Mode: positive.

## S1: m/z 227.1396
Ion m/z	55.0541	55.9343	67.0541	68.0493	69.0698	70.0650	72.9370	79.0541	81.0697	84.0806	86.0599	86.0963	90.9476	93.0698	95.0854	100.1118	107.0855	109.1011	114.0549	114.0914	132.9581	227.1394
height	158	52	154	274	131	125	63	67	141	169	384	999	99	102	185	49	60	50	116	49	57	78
label	C4H7+	-	C5H7+	C4H6N+	C5H9+	C4H8N+	-	C6H7+	C6H9+	C5H10N+	C4H8NO+	C5H12N+	-	C7H9+	C7H11+	C6H14N+	C8H11+	C8H13+	C5H8NO2+	C6H12NO+	-	C11H19N2O3+ (precursor)
Annotation: C11H19N2O3+; most likely C11H18N2O3 as [M+H]+. No structure assigned. Class: Carboxylic acids and derivatives. It comes off at 2.3 min.

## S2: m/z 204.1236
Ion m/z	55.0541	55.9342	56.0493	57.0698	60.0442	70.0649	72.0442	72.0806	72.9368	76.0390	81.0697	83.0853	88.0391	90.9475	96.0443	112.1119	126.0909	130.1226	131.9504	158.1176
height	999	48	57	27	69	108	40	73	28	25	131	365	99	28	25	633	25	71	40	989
label	C4H7+	-	C3H6N+	-	C2H6NO+	C4H8N+	-	C4H10N+	-	-	C6H9+	C6H11+	C3H6NO2+	-	-	C7H14N+ (loss of C2H4O4)	-	C7H16NO+ (loss of C2H2O3)	-	C8H16NO2+ (loss of CH2O2)
Annotation: The ion is C9H18NO4+. Class: Carboxylic acids and derivatives. It comes off at 2.3 min.

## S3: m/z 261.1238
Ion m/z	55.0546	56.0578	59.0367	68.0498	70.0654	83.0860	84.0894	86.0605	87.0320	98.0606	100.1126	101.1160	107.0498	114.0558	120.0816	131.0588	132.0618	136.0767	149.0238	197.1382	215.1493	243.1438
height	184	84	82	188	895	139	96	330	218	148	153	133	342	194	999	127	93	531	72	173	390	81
label	C4H7+	-	-	C4H6N+	C4H8N+	C6H11+	-	C4H8NO+	-	C5H8NO+	-	-	C7H7O+	C5H8NO2+	C8H10N+	-	-	C8H10NO+	C8H5O3+	-	-	-
Annotation: C14H17N2O3+; most likely C14H16N2O3 as [M+H]+. No structure assigned. Class: Carboxylic acids and derivatives. It comes off at 2.3 min.
Candidates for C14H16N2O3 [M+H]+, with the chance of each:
0.25 cyclo(tyrosyl-prolyl), O=C1NC(Cc2ccc(O)cc2)C(=O)N2CCCC12
0.75 none of these

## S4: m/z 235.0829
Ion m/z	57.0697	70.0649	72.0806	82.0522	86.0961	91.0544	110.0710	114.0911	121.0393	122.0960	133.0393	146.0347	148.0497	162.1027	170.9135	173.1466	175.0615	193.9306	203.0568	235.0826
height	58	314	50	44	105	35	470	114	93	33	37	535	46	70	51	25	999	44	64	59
label	-	C4H8N+	-	-	-	-	C5H8N3+	-	C6H5N2O+	-	-	C7H4N3O+ (loss of C3H7NO2)	C7H6N3O+ (loss of C3H5NO2)	-	-	-	C8H7N4O+ (loss of C2H4O2)	-	C9H7N4O2+ (loss of CH4O)	C10H11N4O3+ (precursor)
Annotation: The ion is C10H11N4O3+. Class: Carboxylic acids and derivatives. It comes off at 2.3 min.

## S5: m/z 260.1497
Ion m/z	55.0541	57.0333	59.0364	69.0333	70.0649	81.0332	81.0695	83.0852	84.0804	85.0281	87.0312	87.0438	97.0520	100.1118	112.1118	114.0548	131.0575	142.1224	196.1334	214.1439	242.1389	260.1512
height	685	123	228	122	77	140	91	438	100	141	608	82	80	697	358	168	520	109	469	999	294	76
label	C4H7+	C3H5O+	-	C4H5O+	C4H8N+	C5H5O+	C6H9+	C6H11+	C5H10N+	C4H5O2+	-	C4H7O2+	-	C6H14N+	C7H14N+	C5H8NO2+	-	C8H16NO+	C11H18NO2+ (loss of CH2O2 + H2O)	C11H20NO3+ (loss of CH2O2)	C12H20NO4+ (loss of H2O)	C12H22NO5+ (precursor)
Annotation: The ion is C12H22NO5+. It comes off at 2.3 min.

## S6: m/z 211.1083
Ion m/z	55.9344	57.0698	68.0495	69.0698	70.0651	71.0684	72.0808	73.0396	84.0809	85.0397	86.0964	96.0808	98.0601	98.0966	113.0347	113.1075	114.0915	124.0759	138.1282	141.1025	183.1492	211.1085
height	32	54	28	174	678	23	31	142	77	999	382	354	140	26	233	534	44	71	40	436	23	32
label	-	C4H9+	-	C5H9+	C4H8N+	-	-	C2H5N2O+	C5H10N+	C3H5N2O+	C5H12N+	C6H10N+	C5H8NO+	-	C4H5N2O2+ (loss of C6H10O)	C6H13N2+ (loss of C4H2O3)	C6H12NO+ (loss of C4H3NO2)	C7H10NO+ (loss of C3H5NO2)	-	C7H13N2O+ (loss of C3H2O2)	-	C10H15N2O3+ (precursor)
Annotation: The ion is C10H15N2O3+. It comes off at 2.3 min.

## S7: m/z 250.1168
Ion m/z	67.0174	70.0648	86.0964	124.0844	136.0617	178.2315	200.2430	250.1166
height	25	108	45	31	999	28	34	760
label	-	C4H8N+	C5H12N+	-	-	-	-	C10H17N3NaO3+ (precursor)
Annotation: C10H17N3NaO3+; most likely C10H17N3O3 as [M+Na]+. No structure assigned. Class: Carboxylic acids and derivatives. Another ion of the same compound would help confirm this. It comes off at 2.4 min.

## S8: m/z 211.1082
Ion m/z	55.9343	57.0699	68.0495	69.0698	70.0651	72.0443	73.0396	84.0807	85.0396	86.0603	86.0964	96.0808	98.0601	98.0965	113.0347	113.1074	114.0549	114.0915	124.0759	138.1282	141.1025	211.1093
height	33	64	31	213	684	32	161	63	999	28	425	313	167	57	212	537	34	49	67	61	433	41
label	-	C4H9+	-	C5H9+	C4H8N+	-	C2H5N2O+	C5H10N+	C3H5N2O+	-	C5H12N+	C6H10N+	C5H8NO+	C6H12N+	C4H5N2O2+ (loss of C6H10O)	C6H13N2+ (loss of C4H2O3)	-	C6H12NO+ (loss of C4H3NO2)	C7H10NO+ (loss of C3H5NO2)	-	C7H13N2O+ (loss of C3H2O2)	C10H15N2O3+ (precursor)
Annotation: The ion is C10H15N2O3+. Class: Carboxylic acids and derivatives. It comes off at 2.4 min.

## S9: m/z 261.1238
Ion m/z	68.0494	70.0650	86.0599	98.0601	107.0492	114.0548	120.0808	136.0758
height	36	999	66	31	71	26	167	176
label	-	C4H8N+	C4H8NO+	-	C7H7O+	-	C8H10N+	C8H10NO+
Annotation: C14H17N2O3+; most likely C14H16N2O3 as [M+H]+. No structure assigned. Class: Carboxylic acids and derivatives. It comes off at 2.4 min.
Candidates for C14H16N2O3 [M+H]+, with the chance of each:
0.30 cyclo(Phe-4-Hyp), O=C1C(Cc2ccccc2)N=C(O)C2CC(O)CN12
0.27 cyclo(tyrosyl-prolyl), O=C1NC(Cc2ccc(O)cc2)C(=O)N2CCCC12
0.09 cyclo(-L-Phe-D-6-Hyp), O=C1C(Cc2ccccc2)N=C(O)C2(O)CCCN12
0.03 O=C1NC(Cc2ccccc2)C(=O)N2CCC(O)C12
0.31 none of these

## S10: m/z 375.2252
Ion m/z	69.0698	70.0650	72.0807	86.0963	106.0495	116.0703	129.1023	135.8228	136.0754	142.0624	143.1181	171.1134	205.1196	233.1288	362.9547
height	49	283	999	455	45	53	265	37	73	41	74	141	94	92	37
label	C5H9+	C4H8N+	C4H10N+	C5H12N+	C3H8NO3+	C5H10NO2+	C6H13N2O+	-	C8H10NO+	-	C7H15N2O+	C8H15N2O2+	-	C13H17N2O2+	-
Annotation: The ion is C16H31N4O6+. It comes off at 2.4 min.

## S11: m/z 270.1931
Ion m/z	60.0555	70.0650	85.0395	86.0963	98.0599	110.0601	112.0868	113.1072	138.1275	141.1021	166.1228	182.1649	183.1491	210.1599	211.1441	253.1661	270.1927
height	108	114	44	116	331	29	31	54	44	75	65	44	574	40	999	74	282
label	-	C4H8N+	C3H5N2O+	C5H12N+	C5H8NO+	-	-	C6H13N2+	C9H16N+	C7H13N2O+	C10H16NO+	C10H20N3+ (loss of C2H4N2O2)	C10H19N2O+ (loss of C2H5N3O)	-	C11H19N2O2+ (loss of CH5N3)	C12H21N4O2+ (loss of NH3)	C12H24N5O2+ (precursor)
Annotation: C12H24N5O2+; most likely C12H23N5O2 as [M+H]+. No structure assigned. Class: Carboxylic acids and derivatives. It comes off at 2.4 min.
Candidates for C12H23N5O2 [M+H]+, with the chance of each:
0.44 cyclo(L-Leu-Arg), CC(C)CC1NC(=O)C(CCCNC(=N)N)NC1=O
0.07 CCC(C)C1NC(=O)C(CCCNC(=N)N)NC1=O (in silico)
0.49 none of these

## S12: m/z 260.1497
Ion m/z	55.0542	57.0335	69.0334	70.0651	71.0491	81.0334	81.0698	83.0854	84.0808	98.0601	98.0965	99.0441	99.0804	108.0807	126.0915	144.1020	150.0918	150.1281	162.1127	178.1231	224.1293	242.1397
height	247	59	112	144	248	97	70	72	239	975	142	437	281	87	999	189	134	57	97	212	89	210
label	C4H7+	C3H5O+	C4H5O+	C4H8N+	C4H7O+	C5H5O+	C6H9+	C6H11+	C5H10N+	C5H8NO+	C6H12N+	C5H7O2+	C6H11O+	C7H10N+	C7H12NO+	C7H14NO2+	C9H12NO+	C10H16N+	C7H16NO3+ (loss of C5H6O2)	C11H16NO+ (loss of CH6O4)	C12H18NO3+ (loss of 2 H2O)	C12H20NO4+ (loss of H2O)
Annotation: C12H22NO5+; most likely C12H21NO5 as [M+H]+. No structure assigned. It comes off at 2.5 min.

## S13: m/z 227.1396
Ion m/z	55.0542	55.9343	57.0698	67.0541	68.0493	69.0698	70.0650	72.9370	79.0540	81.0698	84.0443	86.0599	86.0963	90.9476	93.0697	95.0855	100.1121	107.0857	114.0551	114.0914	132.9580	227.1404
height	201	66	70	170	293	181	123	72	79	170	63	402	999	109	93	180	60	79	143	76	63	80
label	C4H7+	-	C4H9+	C5H7+	C4H6N+	C5H9+	C4H8N+	-	C6H7+	C6H9+	C4H6NO+	C4H8NO+	C5H12N+	-	C7H9+	C7H11+	C6H14N+	C8H11+	C5H8NO2+	C6H12NO+	-	C11H19N2O3+ (precursor)
Annotation: C11H19N2O3+; most likely C11H18N2O3 as [M+H]+. No structure assigned. Class: Carboxylic acids and derivatives. It comes off at 2.5 min.
Candidates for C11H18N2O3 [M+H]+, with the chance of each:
0.06 cyclo(L-Leu-L-4-Hyp), CC(C)CC1NC(=O)C2CC(O)CN2C1=O
0.06 CC(C)CC1NC(=O)C2C(O)CCN2C1=O
0.05 CCC(C)C1NC(=O)C2CC(O)CN2C1=O
0.05 CCC(C)C1NC(=O)C2C(O)CCN2C1=O
0.78 none of these

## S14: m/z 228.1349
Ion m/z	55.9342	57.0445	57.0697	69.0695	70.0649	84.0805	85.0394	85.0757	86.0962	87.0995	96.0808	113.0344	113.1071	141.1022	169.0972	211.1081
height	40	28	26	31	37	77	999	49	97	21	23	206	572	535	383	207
label	-	-	-	-	-	C5H10N+	C3H5N2O+	C4H9N2+	C5H12N+	-	-	C4H5N2O2+	C6H13N2+	C7H13N2O+ (loss of C3H5NO2)	C8H13N2O2+ (loss of C2H5NO)	C10H15N2O3+ (loss of NH3)
Annotation: C10H18N3O3+; most likely C10H17N3O3 as [M+H]+. No structure assigned. Class: Carboxylic acids and derivatives. It comes off at 2.5 min.
Candidates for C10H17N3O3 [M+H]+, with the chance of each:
0.38 Cordycedipeptide A, CCC(C)C1NC(=O)C(CC(N)=O)NC1=O
0.18 CC(C)CC1NC(=O)C(CC(N)=O)NC1=O
0.44 none of these

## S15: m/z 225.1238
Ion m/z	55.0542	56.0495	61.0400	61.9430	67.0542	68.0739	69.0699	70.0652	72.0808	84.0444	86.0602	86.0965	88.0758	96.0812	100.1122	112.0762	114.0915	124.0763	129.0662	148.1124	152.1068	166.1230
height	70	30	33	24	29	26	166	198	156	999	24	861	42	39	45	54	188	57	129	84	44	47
label	C4H7+	-	-	-	-	-	C5H9+	C4H8N+	C4H10N+	C4H6NO+	-	C5H12N+	C4H10NO+	-	C6H14N+	C6H10NO+	C6H12NO+	C7H10NO+	C5H9N2O2+ (loss of C6H8O)	C10H14N+ (loss of CH3NO3)	C9H14NO+ (loss of C2H3NO2)	C10H16NO+ (loss of CHNO2)
Annotation: The ion is C11H17N2O3+. It comes off at 2.5 min.

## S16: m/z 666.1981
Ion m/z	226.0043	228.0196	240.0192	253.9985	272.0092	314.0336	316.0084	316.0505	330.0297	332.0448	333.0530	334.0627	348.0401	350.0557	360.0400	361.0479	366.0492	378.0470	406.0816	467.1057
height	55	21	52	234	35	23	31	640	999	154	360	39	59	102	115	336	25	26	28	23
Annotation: No annotation. It comes off at 2.6 min.

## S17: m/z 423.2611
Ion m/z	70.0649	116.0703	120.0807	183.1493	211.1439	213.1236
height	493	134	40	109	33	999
label	C4H8N+	C5H10NO2+	-	C10H19N2O+	-	C10H17N2O3+
Annotation: C21H35N4O5+; most likely C21H34N4O5 as [M+H]+. No structure assigned. Class: Polypeptides. It comes off at 2.7 min.
Candidates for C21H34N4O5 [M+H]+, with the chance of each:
0.07 CC(C)CC(NC(=O)C1CCCN1)C(=O)N1CCCC1C(=O)N1CCCC1C(=O)O (in silico)
0.06 CCC(C)C(NC(=O)C1CCCN1)C(=O)N1CCCC1C(=O)N1CCCC1C(=O)O (in silico)
0.87 none of these

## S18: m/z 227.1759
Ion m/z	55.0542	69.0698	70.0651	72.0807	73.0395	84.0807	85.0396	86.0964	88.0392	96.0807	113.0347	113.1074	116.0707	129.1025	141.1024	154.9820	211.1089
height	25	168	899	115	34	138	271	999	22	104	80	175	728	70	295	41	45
label	-	C5H9+	C4H8N+	C4H10N+	-	C5H10N+	C3H5N2O+	C5H12N+	-	C6H10N+	C4H5N2O2+	C6H13N2+	C5H10NO2+	C6H13N2O+ (loss of C6H10O)	C7H13N2O+ (loss of C5H10O)	-	-
Annotation: The ion is C12H23N2O2+. Class: Carboxylic acids and derivatives. It comes off at 2.7 min.

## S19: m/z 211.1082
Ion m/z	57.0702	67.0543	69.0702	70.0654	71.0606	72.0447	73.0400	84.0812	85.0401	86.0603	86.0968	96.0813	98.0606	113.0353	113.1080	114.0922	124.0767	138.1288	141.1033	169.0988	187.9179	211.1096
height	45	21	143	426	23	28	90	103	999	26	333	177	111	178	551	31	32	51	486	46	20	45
label	C4H9+	-	C5H9+	C4H8N+	-	-	C2H5N2O+	C5H10N+	C3H5N2O+	-	C5H12N+	C6H10N+	C5H8NO+	C4H5N2O2+ (loss of C6H10O)	C6H13N2+ (loss of C4H2O3)	-	-	-	C7H13N2O+ (loss of C3H2O2)	-	-	C10H15N2O3+ (precursor)
Annotation: The ion is C10H15N2O3+. It comes off at 2.7 min.

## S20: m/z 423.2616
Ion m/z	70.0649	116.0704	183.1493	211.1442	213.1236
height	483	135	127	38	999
label	C4H8N+	C5H10NO2+	C10H19N2O+	-	C10H17N2O3+
Annotation: C21H35N4O5+; most likely C21H34N4O5 as [M+H]+. No structure assigned. Class: Polypeptides. It comes off at 2.7 min.
Candidates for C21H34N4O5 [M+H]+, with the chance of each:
0.07 CC(C)CC(NC(=O)C1CCCN1)C(=O)N1CCCC1C(=O)N1CCCC1C(=O)O (in silico)
0.06 CCC(C)C(NC(=O)C1CCCN1)C(=O)N1CCCC1C(=O)N1CCCC1C(=O)O (in silico)
0.87 none of these

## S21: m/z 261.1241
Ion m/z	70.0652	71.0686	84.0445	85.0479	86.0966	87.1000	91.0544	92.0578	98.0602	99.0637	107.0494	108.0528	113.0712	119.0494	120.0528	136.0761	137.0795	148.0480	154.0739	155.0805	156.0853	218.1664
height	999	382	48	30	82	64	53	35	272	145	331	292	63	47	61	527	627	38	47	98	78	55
label	C4H8N+	-	C4H6NO+	-	C5H12N+	-	C7H7+	-	C5H8NO+	-	C7H7O+	-	C5H9N2O+	C8H7O+	-	C8H10NO+	-	-	-	-	-	-
Annotation: [M+H]+ of C14H16N2O3: cyclo(tyrosyl-prolyl), O=C1NC(Cc2ccc(O)cc2)C(=O)N2CCCC12, or an isomer much like it. Class: Carboxylic acids and derivatives. It comes off at 2.8 min.
Candidates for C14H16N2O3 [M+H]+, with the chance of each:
0.40 cyclo(tyrosyl-prolyl), O=C1NC(Cc2ccc(O)cc2)C(=O)N2CCCC12
0.04 O=C1NC2CCCN(C2=O)C1Cc1ccc(O)cc1
0.56 none of these

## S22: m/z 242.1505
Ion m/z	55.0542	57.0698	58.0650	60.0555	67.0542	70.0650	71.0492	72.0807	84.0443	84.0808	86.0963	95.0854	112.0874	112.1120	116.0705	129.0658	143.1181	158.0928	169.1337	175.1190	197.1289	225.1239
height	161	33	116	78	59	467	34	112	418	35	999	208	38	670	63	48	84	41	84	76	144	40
label	C4H7+	-	C3H8N+	-	C5H7+	C4H8N+	-	C4H10N+	C4H6NO+	-	C5H12N+	C7H11+	-	C7H14N+	C5H10NO2+	C5H9N2O2+	C7H15N2O+ (loss of C4H5NO2)	C6H12N3O2+ (loss of C5H8O)	C9H17N2O+ (loss of C2H3NO2)	-	C10H17N2O2+ (loss of CH3NO)	C11H17N2O3+ (loss of NH3)
Annotation: Tentative composition C11H20N3O3+. It comes off at 2.8 min.

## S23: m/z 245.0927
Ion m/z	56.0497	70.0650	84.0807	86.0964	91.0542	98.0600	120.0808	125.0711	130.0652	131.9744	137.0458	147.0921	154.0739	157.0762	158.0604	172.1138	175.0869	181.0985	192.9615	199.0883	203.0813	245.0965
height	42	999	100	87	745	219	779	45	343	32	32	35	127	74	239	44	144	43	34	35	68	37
label	C3H6N+	C4H8N+	-	-	C7H7+	C5H8NO+	C8H10N+	C6H9N2O+	C9H8N+	-	-	-	C7H10N2O2+•	C10H9N2+ (loss of C3H4O3)	C10H8NO+ (loss of C3H5NO2)	-	C10H11N2O+ (loss of C3H2O2)	-	-	-	C11H11N2O2+ (loss of C2H2O)	-
Annotation: Tentative composition C13H13N2O3+. It comes off at 2.8 min.

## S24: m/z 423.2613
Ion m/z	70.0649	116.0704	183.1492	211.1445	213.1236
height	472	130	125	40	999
label	C4H8N+	C5H10NO2+	C10H19N2O+	C11H19N2O2+	C10H17N2O3+
Annotation: C21H35N4O5+; most likely C21H34N4O5 as [M+H]+. No structure assigned. It comes off at 2.8 min.
Candidates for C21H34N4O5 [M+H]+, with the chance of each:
0.07 CC(C)CC(NC(=O)C1CCCN1)C(=O)N1CCCC1C(=O)N1CCCC1C(=O)O (in silico)
0.06 CCC(C)C(NC(=O)C1CCCN1)C(=O)N1CCCC1C(=O)N1CCCC1C(=O)O (in silico)
0.87 none of these

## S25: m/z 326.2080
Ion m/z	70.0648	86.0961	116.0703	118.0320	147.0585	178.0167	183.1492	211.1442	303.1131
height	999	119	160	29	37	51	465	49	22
label	C4H8N+	C5H12N+	C5H10NO2+	-	-	-	C10H19N2O+	C11H19N2O2+	-
Annotation: C16H28N3O4+; most likely C16H27N3O4 as [M+H]+. No structure assigned. It comes off at 2.8 min.
Candidates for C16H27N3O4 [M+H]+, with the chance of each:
0.15 Pro-Ile-Pro, CCC(C)C(NC(=O)C1CCCN1)C(=O)N1CCCC1C(=O)O
0.08 Ile-Pro-Pro, CCC(C)C(N)C(=O)N1CCCC1C(=O)N1CCCC1C(=O)O
0.07 Pro-Leu-Pro, CC(C)CC(NC(=O)C1CCCN1)C(=O)N1CCCC1C(=O)O
0.70 none of these

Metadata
Sample origin: Burkholderia
Mass spectrometer: Orbitrap ID-X
Run details: medium: M20; extract: butanol; method: Orbitrap ID-X LC-MS/MS
Title: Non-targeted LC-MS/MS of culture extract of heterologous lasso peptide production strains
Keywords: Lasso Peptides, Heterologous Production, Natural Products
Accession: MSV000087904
